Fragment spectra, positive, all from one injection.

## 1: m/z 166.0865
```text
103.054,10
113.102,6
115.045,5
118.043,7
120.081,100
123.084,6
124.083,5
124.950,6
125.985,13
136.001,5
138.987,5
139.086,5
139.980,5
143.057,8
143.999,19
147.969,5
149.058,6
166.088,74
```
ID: C9H12NO2+; most likely C9H11NO2 as [M+H]+. No structure assigned. Estimated probability 0.99. Retention 48 s.
Possible structures (probability): Cinnamic acid, O=C(O)C=Cc1ccccc1 as [M+NH4]+, p=0.09; Phenylalanine, NC(Cc1ccccc1)C(=O)O as [M+H]+, p=0.05; none of these, p=0.86
Annotated peaks: 103.054 = C8H7+; 120.081 = C8H10N+; 166.088 = C9H12NO2+ (precursor)

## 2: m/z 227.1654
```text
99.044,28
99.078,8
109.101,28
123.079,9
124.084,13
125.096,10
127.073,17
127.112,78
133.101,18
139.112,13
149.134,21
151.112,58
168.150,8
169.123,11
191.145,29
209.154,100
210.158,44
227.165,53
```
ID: Composition C13H23O3+; not identified further. Estimated probability 1.00. Retention 184 s.
Annotated peaks: 99.044 = C5H7O2+; 109.101 = C8H13+; 125.096 = C8H13O+; 127.112 = C8H15O+; 133.101 = C10H13+; 139.112 = C9H15O+; 149.134 = C11H17+; 151.112 = C10H15O+; 169.123 = C10H17O2+; 191.145 = C13H19O+; 209.154 = C13H21O2+; 227.165 = C13H23O3+ (precursor)

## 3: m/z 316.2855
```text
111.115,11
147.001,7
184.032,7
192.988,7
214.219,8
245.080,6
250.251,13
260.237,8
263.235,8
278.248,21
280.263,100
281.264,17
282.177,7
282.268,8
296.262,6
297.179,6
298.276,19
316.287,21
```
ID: Composition C18H38NO3+; not identified further. Estimated probability 0.97. Retention 292 s.
Possible structures (probability): FA 18:1+1O, CCCCCCCCC1OC1CCCCCCCC(=O)O as [M+NH4]+, p=0.14; Prosopine, CC(O)CCCCCCCCCCC1CCC(O)C(CO)N1 as [M+H]+, p=0.04; none of these, p=0.82
Annotated peaks: 214.219 = C13H28NO+; 280.263 = C18H34NO+; 298.276 = C18H36NO2+; 316.287 = C18H38NO3+ (precursor)

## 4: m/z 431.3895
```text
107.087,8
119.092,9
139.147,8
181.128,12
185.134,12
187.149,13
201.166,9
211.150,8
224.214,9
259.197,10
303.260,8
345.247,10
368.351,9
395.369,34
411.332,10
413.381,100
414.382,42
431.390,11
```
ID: Composition C29H51O2+; not identified further. Estimated probability 0.97. Retention 486 s.
Annotated peaks: 107.087 = C8H11+; 139.147 = C10H19+; 185.134 = C14H17+; 187.149 = C14H19+; 201.166 = C15H21+; 211.150 = C16H19+; 395.369 = C29H47+; 413.381 = C29H49O+; 431.390 = C29H51O2+ (precursor)

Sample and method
Source: Homo sapiens
Instrument: maXis
Preparation in this study: Skin swabs extracted; C18 reversed-phase LC-MS/MS, positive mode, maXis qTOF.
This injection: method: C18 reversed-phase, positive mode, maXis; material: skin swab
Project: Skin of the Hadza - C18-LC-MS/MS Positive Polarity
